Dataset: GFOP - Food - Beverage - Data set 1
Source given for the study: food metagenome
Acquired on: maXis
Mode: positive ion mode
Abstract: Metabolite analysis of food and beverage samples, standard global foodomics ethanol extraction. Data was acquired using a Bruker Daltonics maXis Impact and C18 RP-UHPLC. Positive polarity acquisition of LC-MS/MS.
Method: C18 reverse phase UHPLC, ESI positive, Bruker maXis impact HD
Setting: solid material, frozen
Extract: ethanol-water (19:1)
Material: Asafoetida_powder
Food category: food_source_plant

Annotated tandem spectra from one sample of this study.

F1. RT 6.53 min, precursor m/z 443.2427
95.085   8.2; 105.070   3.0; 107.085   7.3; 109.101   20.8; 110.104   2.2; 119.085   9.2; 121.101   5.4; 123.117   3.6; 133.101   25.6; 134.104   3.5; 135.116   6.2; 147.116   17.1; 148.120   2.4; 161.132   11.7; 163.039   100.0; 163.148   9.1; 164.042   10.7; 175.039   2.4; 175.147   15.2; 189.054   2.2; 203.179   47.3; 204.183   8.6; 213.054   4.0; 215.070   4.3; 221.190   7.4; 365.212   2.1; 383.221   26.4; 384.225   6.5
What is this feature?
Level 2: 3-O-Acetylepisamarcandin | C26H34O6 | [M+H]+ | CC(=O)OC1CCC2(C)C(COc3ccc4ccc(=O)oc4c3)C(C)(O)CCC2C1(C)C.
Annotated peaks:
  383.221: C24H31O4+ loss of C2H4O2
  215.070: C13H11O3+
  213.054: C13H9O3+
  203.179: C15H23+
  189.054: C11H9O3+
  175.147: C13H19+
  175.039: C10H7O3+
  163.148: C12H19+
  161.132: C12H17+
  147.116: C11H15+
  135.116: C10H15+
  123.117: C9H15+
  121.101: C9H13+
  119.085: C9H11+
  109.101: C8H13+
  107.085: C8H11+
  105.070: C8H9+
  95.085: C7H11+

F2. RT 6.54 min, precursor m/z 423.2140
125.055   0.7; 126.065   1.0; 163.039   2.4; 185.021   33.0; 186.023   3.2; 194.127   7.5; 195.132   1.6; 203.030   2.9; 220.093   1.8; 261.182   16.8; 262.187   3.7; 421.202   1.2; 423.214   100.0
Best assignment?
C24H32NaO5+; most likely C24H32O5 as [M+Na]+. No structure assigned. (p = 0.92).
Possible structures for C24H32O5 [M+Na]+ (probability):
  CC1(O)CCC2C(C)(C)C(O)CCC2(C)C1COc1ccc2ccc(=O)oc2c1 (7%)
  10'R-karatavicinol, CC(=CCOc1ccc2ccc(=O)oc2c1)CCC=C(C)CCC(O)C(C)(C)O (7%)
  something else (86%)
Annotated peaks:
  423.214: precursor
  261.182: C15H26NaO2+ loss of C9H6O3
  185.021: C9H6NaO3+

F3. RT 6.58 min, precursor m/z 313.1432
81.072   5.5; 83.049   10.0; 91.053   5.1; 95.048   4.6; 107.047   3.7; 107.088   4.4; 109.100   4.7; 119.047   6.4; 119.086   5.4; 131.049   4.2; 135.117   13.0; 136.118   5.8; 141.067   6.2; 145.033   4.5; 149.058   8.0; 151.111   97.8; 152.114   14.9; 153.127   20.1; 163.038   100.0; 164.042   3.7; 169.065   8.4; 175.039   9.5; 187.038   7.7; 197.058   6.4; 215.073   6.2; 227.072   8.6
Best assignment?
C19H21O4+; most likely C19H20O4 as [M+H]+. No structure assigned. (p = 0.91).
Possible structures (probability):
  2,6-dimethyl-8-(2-oxochromen-7-yl)oxyocta-2,6-dienal, CC(C=O)=CCCC(C)=CCOc1ccc2ccc(=O)oc2c1 as [M+H]+ (16%)
  CC(=CCOc1ccc2ccc(=O)oc2c1)CCC(=O)C(C)(C)O as [M+H-H2O]+ (9%)
  7-(3,7-dimethyl-5-oxoocta-2,6-dienoxy)chromen-2-one, CC(C)=CC(=O)CC(C)=CCOc1ccc2ccc(=O)oc2c1 as [M+H]+ (7%)
  CC(C=CC1OC1(C)C)=CCOc1ccc2ccc(=O)oc2c1 as [M+H]+ (6%)
  something else (62%)
Annotated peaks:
  197.058: C13H9O2+ loss of C6H12O2
  187.038: C11H7O3+ loss of C8H14O
  175.039: C10H7O3+ loss of C9H14O
  151.111: C10H15O+ loss of C9H6O3
  135.117: C10H15+ loss of C9H6O4
  131.049: C9H7O+ loss of C10H14O3
  119.086: C9H11+ loss of C10H10O4
  109.100: C8H13+
  95.048: C6H7O+
  91.053: C7H7+
  83.049: C5H7O+

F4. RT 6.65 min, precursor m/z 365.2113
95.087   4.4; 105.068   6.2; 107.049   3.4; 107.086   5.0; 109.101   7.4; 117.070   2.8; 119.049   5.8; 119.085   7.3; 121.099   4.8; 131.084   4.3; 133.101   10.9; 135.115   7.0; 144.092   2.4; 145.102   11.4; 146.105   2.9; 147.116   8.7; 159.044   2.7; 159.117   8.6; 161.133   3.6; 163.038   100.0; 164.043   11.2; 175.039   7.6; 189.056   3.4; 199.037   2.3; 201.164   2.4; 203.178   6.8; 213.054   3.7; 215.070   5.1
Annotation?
The ion is C24H29O3+. (p = 1.00).
Annotated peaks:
  215.070: C13H11O3+ loss of C11H18
  175.039: C10H7O3+ loss of C14H22
  159.117: C12H15+
  147.116: C11H15+
  131.084: C10H11+
  119.085: C9H11+
  119.049: C8H7O+
  109.101: C8H13+
  107.086: C8H11+

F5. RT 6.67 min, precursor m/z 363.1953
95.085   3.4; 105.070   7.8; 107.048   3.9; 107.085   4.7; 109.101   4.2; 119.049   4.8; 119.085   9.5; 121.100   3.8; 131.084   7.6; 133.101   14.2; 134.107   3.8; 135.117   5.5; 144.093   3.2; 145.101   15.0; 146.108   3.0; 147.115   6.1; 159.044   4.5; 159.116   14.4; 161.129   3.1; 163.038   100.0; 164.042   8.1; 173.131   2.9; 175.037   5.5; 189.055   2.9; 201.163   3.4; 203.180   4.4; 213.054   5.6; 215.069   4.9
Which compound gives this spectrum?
The ion is C24H27O3+. (p = 0.99).
Annotated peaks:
  215.069: C13H11O3+ loss of C11H16
  213.054: C13H9O3+ loss of C11H18
  159.116: C12H15+
  159.044: C10H7O2+
  145.101: C11H13+
  135.117: C10H15+
  131.084: C10H11+
  119.085: C9H11+
  119.049: C8H7O+
  109.101: C8H13+
  107.085: C8H11+
  105.070: C8H9+

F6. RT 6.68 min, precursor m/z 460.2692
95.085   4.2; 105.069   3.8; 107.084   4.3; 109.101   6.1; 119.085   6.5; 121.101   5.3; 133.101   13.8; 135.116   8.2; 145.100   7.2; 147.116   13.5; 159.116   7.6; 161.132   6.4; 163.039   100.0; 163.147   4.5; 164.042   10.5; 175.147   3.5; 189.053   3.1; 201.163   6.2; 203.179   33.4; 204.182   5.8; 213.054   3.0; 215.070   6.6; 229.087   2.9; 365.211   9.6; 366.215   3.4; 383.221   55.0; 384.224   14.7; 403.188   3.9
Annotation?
3-O-Acetylepisamarcandin, C26H34O6, [M+NH4]+, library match (level 2). SMILES CC(=O)OC1CCC2(C)C(COc3ccc4ccc(=O)oc4c3)C(C)(O)CCC2C1(C)C.
Annotated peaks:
  383.221: C24H31O4+ loss of C2H7NO2
  365.211: C24H29O3+ loss of C2H9NO3
  215.070: C13H11O3+
  213.054: C13H9O3+
  203.179: C15H23+
  175.147: C13H19+
  163.147: C12H19+
  161.132: C12H17+
  147.116: C11H15+
  145.100: C11H13+
  135.116: C10H15+
  121.101: C9H13+
  119.085: C9H11+
  109.101: C8H13+
  107.084: C8H11+
  105.069: C8H9+
  95.085: C7H11+

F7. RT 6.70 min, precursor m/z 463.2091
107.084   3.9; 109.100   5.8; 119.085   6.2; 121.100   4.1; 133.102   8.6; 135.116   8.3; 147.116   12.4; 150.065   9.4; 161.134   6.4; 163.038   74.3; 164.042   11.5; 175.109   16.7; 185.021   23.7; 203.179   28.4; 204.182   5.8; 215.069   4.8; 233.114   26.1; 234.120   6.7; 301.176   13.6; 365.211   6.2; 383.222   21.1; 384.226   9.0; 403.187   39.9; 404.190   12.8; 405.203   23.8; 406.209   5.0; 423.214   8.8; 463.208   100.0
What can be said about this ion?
C26H32NaO6+; most likely C26H32O6 as [M+Na]+. No structure assigned. (p = 0.99).
Possible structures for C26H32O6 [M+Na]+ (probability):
  CC(=O)OC(CC=C(C)C)C(C)=CC(O)CC(C)=CCOc1ccc2ccc(=O)oc2c1 (13%)
  CC(=O)OC(C=C(C)C(O)CC=C(C)C)CC(C)=CCOc1ccc2ccc(=O)oc2c1 (3%)
  something else (84%)
Annotated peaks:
  463.208: precursor
  405.203: C24H30NaO4+ loss of C2H2O2
  403.187: C24H28NaO4+ loss of C2H4O2
  383.222: C24H31O4+ loss of C2HNaO2
  365.211: C24H29O3+ loss of C2H3NaO3
  301.176: C17H26NaO3+ loss of C9H6O3
  233.114: C12H18NaO3+
  215.069: C13H11O3+
  203.179: C15H23+
  185.021: C9H6NaO3+
  175.109: C10H16NaO+
  147.116: C11H15+
  135.116: C10H15+
  119.085: C9H11+
  109.100: C8H13+

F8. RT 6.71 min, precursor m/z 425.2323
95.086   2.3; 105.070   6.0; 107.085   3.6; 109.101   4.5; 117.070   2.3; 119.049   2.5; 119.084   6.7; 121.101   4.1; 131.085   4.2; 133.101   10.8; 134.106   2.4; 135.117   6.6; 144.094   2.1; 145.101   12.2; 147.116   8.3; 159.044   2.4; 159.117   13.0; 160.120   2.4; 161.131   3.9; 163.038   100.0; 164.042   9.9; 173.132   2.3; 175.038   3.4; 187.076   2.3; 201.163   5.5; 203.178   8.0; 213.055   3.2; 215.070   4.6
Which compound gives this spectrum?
The ion is C26H33O5+. (p = 1.00).
Annotated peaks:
  215.070: C13H11O3+
  203.178: C15H23+
  201.163: C15H21+
  159.117: C12H15+
  147.116: C11H15+
  145.101: C11H13+
  135.117: C10H15+
  131.085: C10H11+
  121.101: C9H13+
  119.084: C9H11+
  109.101: C8H13+
  105.070: C8H9+

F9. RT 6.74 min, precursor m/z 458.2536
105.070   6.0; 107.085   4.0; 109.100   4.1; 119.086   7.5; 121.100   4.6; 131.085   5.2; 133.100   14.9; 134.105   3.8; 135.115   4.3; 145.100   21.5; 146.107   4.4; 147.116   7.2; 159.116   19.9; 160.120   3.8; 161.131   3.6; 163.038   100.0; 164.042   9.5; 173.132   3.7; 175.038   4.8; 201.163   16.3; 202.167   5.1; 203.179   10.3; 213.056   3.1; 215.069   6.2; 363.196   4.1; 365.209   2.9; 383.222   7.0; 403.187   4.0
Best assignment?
C26H36NO6+; most likely C26H32O6 as [M+NH4]+. No structure assigned. (p = 0.98).
Annotated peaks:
  215.069: C13H11O3+
  203.179: C15H23+
  201.163: C15H21+
  175.038: C10H7O3+
  159.116: C12H15+
  147.116: C11H15+
  145.100: C11H13+
  131.085: C10H11+
  121.100: C9H13+
  119.086: C9H11+
  109.100: C8H13+
  105.070: C8H9+

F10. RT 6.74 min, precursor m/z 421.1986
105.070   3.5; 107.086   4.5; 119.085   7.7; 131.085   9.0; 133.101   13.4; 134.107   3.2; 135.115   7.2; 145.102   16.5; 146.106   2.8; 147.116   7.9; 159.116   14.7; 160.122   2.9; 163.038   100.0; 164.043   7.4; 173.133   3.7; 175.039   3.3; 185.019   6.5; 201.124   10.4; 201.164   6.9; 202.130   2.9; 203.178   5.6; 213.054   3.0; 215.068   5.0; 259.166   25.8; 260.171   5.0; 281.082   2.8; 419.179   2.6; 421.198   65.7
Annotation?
C24H30NaO5+; most likely C24H30O5 as [M+Na]+. No structure assigned. (p = 0.94).
Annotated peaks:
  421.198: precursor
  259.166: C15H24NaO2+ loss of C9H6O3
  215.068: C11H12NaO3+
  201.164: C15H21+
  201.124: C12H18NaO+
  159.116: C12H15+
  147.116: C11H15+
  131.085: C10H11+
  119.085: C9H11+
  107.086: C8H11+

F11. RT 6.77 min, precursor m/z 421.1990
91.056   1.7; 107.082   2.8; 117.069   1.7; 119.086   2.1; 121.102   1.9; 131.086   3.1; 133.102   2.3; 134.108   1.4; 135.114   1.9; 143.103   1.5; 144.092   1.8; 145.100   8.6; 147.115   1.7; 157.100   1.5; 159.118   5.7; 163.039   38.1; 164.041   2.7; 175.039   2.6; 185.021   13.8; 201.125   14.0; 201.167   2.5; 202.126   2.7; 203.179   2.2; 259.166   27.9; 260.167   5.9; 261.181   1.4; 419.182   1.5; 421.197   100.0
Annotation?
C24H30NaO5+; most likely C24H30O5 as [M+Na]+. No structure assigned. (p = 0.94).
Annotated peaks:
  421.197: precursor
  259.166: C15H24NaO2+ loss of C9H6O3
  203.179: C15H23+
  201.125: C12H18NaO+
  185.021: C9H6NaO3+
  175.039: C10H7O3+
  145.100: C11H13+
  131.086: C10H11+
  119.086: C9H11+
  117.069: C9H9+

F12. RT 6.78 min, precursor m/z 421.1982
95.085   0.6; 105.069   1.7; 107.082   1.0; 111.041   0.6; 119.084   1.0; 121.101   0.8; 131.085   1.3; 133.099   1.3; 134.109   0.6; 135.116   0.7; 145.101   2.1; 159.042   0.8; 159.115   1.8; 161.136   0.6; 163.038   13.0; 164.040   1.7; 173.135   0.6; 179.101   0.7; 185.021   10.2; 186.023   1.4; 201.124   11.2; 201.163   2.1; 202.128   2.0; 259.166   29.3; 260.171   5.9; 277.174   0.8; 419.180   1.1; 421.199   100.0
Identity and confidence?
C24H30NaO5+; most likely C24H30O5 as [M+Na]+. No structure assigned. (p = 0.93).
Annotated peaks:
  421.199: precursor
  259.166: C15H24NaO2+ loss of C9H6O3
  201.163: C15H21+
  201.124: C12H18NaO+
  185.021: C9H6NaO3+
  145.101: C11H13+
  131.085: C10H11+
  105.069: C8H9+
